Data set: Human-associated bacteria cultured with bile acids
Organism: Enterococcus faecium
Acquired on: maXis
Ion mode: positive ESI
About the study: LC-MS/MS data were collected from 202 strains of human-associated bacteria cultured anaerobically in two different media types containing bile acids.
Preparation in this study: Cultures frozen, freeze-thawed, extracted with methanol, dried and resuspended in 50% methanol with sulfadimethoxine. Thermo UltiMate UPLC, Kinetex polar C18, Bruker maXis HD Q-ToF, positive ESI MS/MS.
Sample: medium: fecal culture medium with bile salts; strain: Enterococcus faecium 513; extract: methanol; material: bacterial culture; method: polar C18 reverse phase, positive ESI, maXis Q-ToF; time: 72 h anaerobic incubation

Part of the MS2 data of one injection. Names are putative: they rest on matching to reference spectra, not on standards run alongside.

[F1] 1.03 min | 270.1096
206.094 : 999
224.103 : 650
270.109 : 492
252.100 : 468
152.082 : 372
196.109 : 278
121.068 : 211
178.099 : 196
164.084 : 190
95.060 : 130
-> Composition C11H16N3O5+; not identified further. Likely class: Carboxylic acids and derivatives.
Assigned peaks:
95.060 C5H7N2+
152.082 C7H10N3O+
164.084 C8H10N3O+
178.099 C9H12N3O+ (loss of C2H4O4)
196.109 C9H14N3O2+ (loss of C2H2O3)
206.094 C10H12N3O2+ (loss of CH2O2 + H2O)
224.103 C10H14N3O3+ (loss of CH2O2)
252.100 C11H14N3O4+ (loss of H2O)
270.109 C11H16N3O5+ (precursor)

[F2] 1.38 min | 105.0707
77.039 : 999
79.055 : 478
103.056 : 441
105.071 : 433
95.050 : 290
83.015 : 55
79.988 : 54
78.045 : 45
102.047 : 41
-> Composition C8H9+; not identified further.
Assigned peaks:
77.039 C6H5+ (loss of C2H4)
79.055 C6H7+ (loss of C2H2)
105.071 C8H9+ (precursor)

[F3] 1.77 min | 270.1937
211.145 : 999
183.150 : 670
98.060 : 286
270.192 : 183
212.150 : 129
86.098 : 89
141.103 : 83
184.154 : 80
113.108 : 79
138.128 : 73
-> Likely formula C12H23N5O2 ([M+H]+, ion C12H24N5O2+). Likely class: Carboxylic acids and derivatives.
Candidates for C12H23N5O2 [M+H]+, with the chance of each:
cyclo(L-Leu-Arg), CC(C)CC1NC(=O)C(CCCNC(=N)N)NC1=O (0.44)
CCC(C)C1NC(=O)C(CCCNC(=N)N)NC1=O (in silico) (0.07)
none of these (0.49)
Assigned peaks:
98.060 C5H8NO+
113.108 C6H13N2+
138.128 C9H16N+
141.103 C7H13N2O+
183.150 C10H19N2O+ (loss of C2H5N3O)
211.145 C11H19N2O2+ (loss of CH5N3)
270.192 C12H24N5O2+ (precursor)

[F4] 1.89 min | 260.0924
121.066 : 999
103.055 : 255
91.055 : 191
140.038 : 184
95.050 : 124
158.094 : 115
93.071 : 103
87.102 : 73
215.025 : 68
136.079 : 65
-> Composition C14H14NO4+; not identified further.
Assigned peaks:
91.055 C7H7+
93.071 C7H9+
95.050 C6H7O+
103.055 C8H7+
121.066 C8H9O+

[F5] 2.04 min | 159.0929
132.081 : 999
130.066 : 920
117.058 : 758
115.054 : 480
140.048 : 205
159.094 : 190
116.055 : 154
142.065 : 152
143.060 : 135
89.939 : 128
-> Likely formula C10H10N2 ([M+H]+, ion C10H11N2+). Likely class: Indoles and derivatives.
Candidates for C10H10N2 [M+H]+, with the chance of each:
1,2,3,4-tetrahydropyrrolo[2,3-b]indole, c1ccc2c3c([nH]c2c1)NCC3 (0.39)
3-(aziridin-2-yl)-1H-indole, c1ccc2c(C3CN3)c[nH]c2c1 (0.10)
2-(1H-indol-3-yl)ethanimine, N=CCc1c[nH]c2ccccc12 (0.06)
none of these (0.45)
Assigned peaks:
115.054 C9H7+ (loss of CH4N2)
117.058 C8H7N+•
130.066 C9H8N+ (loss of CH3N)
132.081 C9H10N+ (loss of HCN)
142.065 C10H8N+ (loss of NH3)
159.094 C10H11N2+ (precursor)

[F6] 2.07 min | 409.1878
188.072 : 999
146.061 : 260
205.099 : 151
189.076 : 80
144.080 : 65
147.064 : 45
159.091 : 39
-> Composition C22H25N4O4+; not identified further.
Candidates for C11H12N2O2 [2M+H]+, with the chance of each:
Tryptophan, NC(Cc1c[nH]c2ccccc12)C(=O)O (0.30)
none of these (0.70)
Assigned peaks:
146.061 C9H8NO+
188.072 C11H10NO2+
205.099 C11H13N2O2+

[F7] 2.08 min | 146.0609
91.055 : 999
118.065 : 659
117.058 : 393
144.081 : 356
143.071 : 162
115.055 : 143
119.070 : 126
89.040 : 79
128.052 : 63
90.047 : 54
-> Composition C9H8NO+; not identified further. Likely class: Indoles and derivatives.
Assigned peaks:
89.040 C7H5+ (loss of C2H3NO)
91.055 C7H7+ (loss of C2HNO)
117.058 C8H7N+•
118.065 C8H8N+ (loss of CO)

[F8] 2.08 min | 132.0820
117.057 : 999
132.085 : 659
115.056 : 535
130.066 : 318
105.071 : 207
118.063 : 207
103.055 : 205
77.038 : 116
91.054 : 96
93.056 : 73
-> C9H9N, [M+H]+: Methyl indole or an isomer (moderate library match). Cc1cc2ccccc2[nH]1 The isomer 3-metylindole (Cc1c[nH]c2ccccc12) fits about as well. Belongs to Organoheterocyclic compounds > Indoles and derivatives. May be an in-source fragment of F5.
Assigned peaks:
91.054 C7H7+ (loss of C2H3N)
105.071 C8H9+ (loss of HCN)
115.056 C9H7+ (loss of NH3)
117.057 C8H7N+•

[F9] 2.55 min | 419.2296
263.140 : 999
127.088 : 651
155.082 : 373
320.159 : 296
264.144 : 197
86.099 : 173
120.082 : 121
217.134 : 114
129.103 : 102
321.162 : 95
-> Likely formula C21H30N4O5 ([M+H]+, ion C21H31N4O5+).
Candidates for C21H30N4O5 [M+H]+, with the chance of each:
CC(C)C(N)C(=O)NCC(=O)N1CCCC1C(=O)NC(Cc1ccccc1)C(=O)O (in silico) (0.22)
none of these (0.78)
Assigned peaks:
120.082 C8H10N+
127.088 C6H11N2O+
129.103 C6H13N2O+
155.082 C7H11N2O2+
217.134 C13H17N2O+
263.140 C14H19N2O3+

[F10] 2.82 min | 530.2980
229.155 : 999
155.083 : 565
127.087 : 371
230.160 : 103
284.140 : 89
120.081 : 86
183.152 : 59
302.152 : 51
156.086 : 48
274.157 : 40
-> Likely formula C27H39N5O6 ([M+H]+, ion C27H40N5O6+). Likely class: Polypeptides.
Candidates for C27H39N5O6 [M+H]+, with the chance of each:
CCC(C)C(NC(=O)C1CCCN1C(=O)C(Cc1ccccc1)NC(=O)C1CCCN1C(=O)CN)C(=O)O (0.49)
CC(C)CC(NC(=O)C1CCCN1C(=O)C(Cc1ccccc1)NC(=O)C1CCCN1C(=O)CN)C(=O)O (0.21)
none of these (0.30)
Assigned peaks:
120.081 C8H10N+
127.087 C6H11N2O+
155.083 C7H11N2O2+
229.155 C11H21N2O3+
274.157 C15H20N3O2+
284.140 C16H18N3O2+
302.152 C16H20N3O3+

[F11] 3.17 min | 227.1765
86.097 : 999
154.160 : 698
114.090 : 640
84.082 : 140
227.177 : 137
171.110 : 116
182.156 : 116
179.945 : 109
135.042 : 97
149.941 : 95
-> Composition C12H23N2O2+; not identified further. Likely class: Carboxylic acids and derivatives.
Assigned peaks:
84.082 C5H10N+
86.097 C5H12N+
154.160 C10H20N+ (loss of C2H3NO2)
182.156 C11H20NO+ (loss of CH3NO)
227.177 C12H23N2O2+ (precursor)

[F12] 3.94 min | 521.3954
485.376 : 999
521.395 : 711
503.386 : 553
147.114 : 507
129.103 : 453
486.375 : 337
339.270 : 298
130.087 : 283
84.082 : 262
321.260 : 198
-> [M+H]+, C30H52N2O5, CC(CCC(=O)NC(CCCCN)C(=O)O)C1CCC2C3CCC4CC(O)CCC4(C)C3CC(O)C12C, Lys-DCA [level 2] Could also be Lys-CDCA (CC(CCC(=O)NC(CCCCN)C(=O)O)C1CCC2C3C(O)CC4CC(O)CCC4(C)C3CCC12C).
Assigned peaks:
84.082 C5H10N+
129.103 C6H13N2O+
130.087 C6H12NO2+
147.114 C6H15N2O2+
485.376 C30H49N2O3+ (loss of 2 H2O)
503.386 C30H51N2O4+ (loss of H2O)
521.395 C30H53N2O5+ (precursor)

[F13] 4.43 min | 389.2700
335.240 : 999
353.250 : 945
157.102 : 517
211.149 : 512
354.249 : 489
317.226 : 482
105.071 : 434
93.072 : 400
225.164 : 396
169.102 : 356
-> Composition C24H37O4+; not identified further. Likely class: Steroids and steroid derivatives.
Assigned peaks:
93.072 C7H9+
105.071 C8H9+
157.102 C12H13+
169.102 C13H13+
211.149 C16H19+
225.164 C17H21+
335.240 C24H31O+ (loss of 3 H2O)
353.250 C24H33O2+ (loss of 2 H2O)

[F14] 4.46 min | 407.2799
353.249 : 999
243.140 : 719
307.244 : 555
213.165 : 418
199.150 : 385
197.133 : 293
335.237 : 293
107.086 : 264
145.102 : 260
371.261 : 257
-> Formula C24H38O5, ion [M+H]+. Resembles 3-alpha-7-beta-12-keto (CC(CCC(=O)O)C1CCC2C3C(O)CC4CC(O)CCC4(C)C3CC(=O)C12C) but not peak for peak; possibly an isomer. (Steroids and steroid derivatives).
Assigned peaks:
107.086 C8H11+
145.102 C11H13+
197.133 C15H17+
199.150 C15H19+
213.165 C16H21+
307.244 C23H31+
353.249 C24H33O2+ (loss of 3 H2O)
371.261 C24H35O3+ (loss of 2 H2O)

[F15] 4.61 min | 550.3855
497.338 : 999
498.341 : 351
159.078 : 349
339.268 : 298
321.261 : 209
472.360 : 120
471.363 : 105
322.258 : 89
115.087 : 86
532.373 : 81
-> Neutral formula C30H51N3O6 ([M+H]+); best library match Citrulline-DCA, SMILES CC(CCC(=O)NC(CCCNC(N)=O)C(=O)O)C1CCC2C3CCC4CC(O)CCC4(C)C3CC(O)C12C. Ambiguous: Citrulline-UDCA (CC(CCC(=O)NC(CCCNC(N)=O)C(=O)O)C1CCC2C3C(O)CC4CC(O)CCC4(C)C3CCC12C) fits too.
Assigned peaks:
115.087 C5H11N2O+
159.078 C6H11N2O3+
471.363 C29H47N2O3+ (loss of CH5NO3)
472.360 C28H46N3O3+ (loss of C2H6O3)
497.338 C30H45N2O4+ (loss of 2 H2O + NH3)

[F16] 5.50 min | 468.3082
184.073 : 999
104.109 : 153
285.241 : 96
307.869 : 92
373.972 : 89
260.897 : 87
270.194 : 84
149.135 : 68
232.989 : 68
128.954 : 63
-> Fragments are those of a lysophosphatidylcholine. Mass fits LPC 14:0, C22H46NO7P, as [M+H]+.
Assigned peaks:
104.109 C5H14NO+
184.073 C5H15NO4P+

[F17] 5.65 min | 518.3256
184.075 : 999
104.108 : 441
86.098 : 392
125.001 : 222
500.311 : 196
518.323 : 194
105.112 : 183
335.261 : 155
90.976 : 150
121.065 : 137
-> Lipid: LPC 18:3 (C26H48NO7P, [M+H]+). Double-bond position and branching are not determined.
Assigned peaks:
86.098 C5H12N+
104.108 C5H14NO+
121.065 C8H9O+
125.001 C2H6O4P+
184.075 C5H15NO4P+
335.261 C21H35O3+
518.323 C26H49NO7P+ (precursor)

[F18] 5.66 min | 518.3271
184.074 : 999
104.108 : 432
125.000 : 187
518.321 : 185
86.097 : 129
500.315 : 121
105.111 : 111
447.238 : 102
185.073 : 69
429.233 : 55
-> Lipid: LPC 18:3 (C26H48NO7P, [M+H]+).
Assigned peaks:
86.097 C5H12N+
104.108 C5H14NO+
125.000 C2H6O4P+
184.074 C5H15NO4P+
447.238 C21H38NO7P+•
500.315 C26H47NO6P+ (loss of H2O)

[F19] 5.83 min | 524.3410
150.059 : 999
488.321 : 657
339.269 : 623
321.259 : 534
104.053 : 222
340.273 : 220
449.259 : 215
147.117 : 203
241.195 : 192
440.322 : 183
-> Tentative: Met-DCA (C29H49NO5S, [M+H]+), CSCCC(NC(=O)CCC(C)C1CCC2C3CCC4CC(O)CCC4(C)C3CC(O)C12C)C(=O)O, or a close isomer. The isomer Met-CDCA (CSCCC(NC(=O)CCC(C)C1CCC2C3C(O)CC4CC(O)CCC4(C)C3CCC12C)C(=O)O) fits about as well.
Assigned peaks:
104.053 C4H10NS+
147.117 C11H15+
150.059 C5H12NO2S+
339.269 C24H35O+
488.321 C29H46NO3S+ (loss of 2 H2O)

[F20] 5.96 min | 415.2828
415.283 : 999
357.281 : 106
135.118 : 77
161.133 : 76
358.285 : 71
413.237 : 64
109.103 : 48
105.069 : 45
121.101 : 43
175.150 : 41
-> Composition C24H40NaO4+; not identified further. Likely class: Steroids and steroid derivatives.
Assigned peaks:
105.069 C8H9+
121.101 C9H13+
135.118 C10H15+
161.133 C12H17+
175.150 C13H19+
415.283 C24H40NaO4+ (precursor)

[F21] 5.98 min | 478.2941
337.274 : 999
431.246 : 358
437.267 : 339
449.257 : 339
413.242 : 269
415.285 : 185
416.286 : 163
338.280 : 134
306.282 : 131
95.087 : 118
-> Composition C23H45NO7P+; not identified further. Likely class: Glycerophospholipids.
Assigned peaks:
95.087 C7H11+
306.282 C20H36NO+
337.274 C21H37O3+
431.246 C21H38NO6P+•
437.267 C21H42O7P+ (loss of C2H3N)

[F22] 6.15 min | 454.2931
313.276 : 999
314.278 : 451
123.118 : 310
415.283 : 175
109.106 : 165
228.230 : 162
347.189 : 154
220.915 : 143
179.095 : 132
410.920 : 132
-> LPE 16:0, C21H44NO7P, [M+H]+; lysophosphatidylethanolamine by its class-specific fragments. Branching and the place of the chain on the backbone are not determined.
Assigned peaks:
123.118 C9H15+
179.095 C10H13NO2+•
313.276 C19H37O3+
415.283 C19H44O7P+ (loss of C2HN)

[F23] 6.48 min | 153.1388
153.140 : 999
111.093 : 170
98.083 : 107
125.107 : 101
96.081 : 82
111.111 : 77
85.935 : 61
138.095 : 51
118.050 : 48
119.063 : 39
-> Composition C9H17N2+; not identified further.
Assigned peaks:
96.081 C6H10N+ (loss of C3H7N)
111.093 C6H11N2+ (loss of C3H6)
125.107 C7H13N2+ (loss of C2H4)
153.140 C9H17N2+ (precursor)

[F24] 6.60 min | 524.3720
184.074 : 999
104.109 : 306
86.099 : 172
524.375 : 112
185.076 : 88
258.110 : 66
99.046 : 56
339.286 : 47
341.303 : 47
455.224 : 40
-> lysophosphatidylcholine; LPC 18:0; C26H54NO7P; [M+H]+.
Assigned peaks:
104.109 C5H14NO+
184.074 C5H15NO4P+
258.110 C8H21NO6P+
524.375 C26H55NO7P+ (precursor)

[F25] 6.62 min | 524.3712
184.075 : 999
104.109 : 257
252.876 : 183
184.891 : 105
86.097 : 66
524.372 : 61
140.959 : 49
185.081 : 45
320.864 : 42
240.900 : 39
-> [M+H]+ of LPC 18:0, C26H54NO7P (rule-based lipid annotation).
Assigned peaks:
86.097 C5H12N+
140.959 CH2O6P+
184.075 C5H15NO4P+
524.372 C26H55NO7P+ (precursor)

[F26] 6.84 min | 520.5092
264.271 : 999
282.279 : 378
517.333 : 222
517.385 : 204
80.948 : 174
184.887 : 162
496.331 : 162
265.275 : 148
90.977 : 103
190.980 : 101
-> Head-group and chain ions give ceramide: Cer 18:1;O2/16:0, C34H67NO3, [M+H-H2O]+.
Assigned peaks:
264.271 C18H34N+
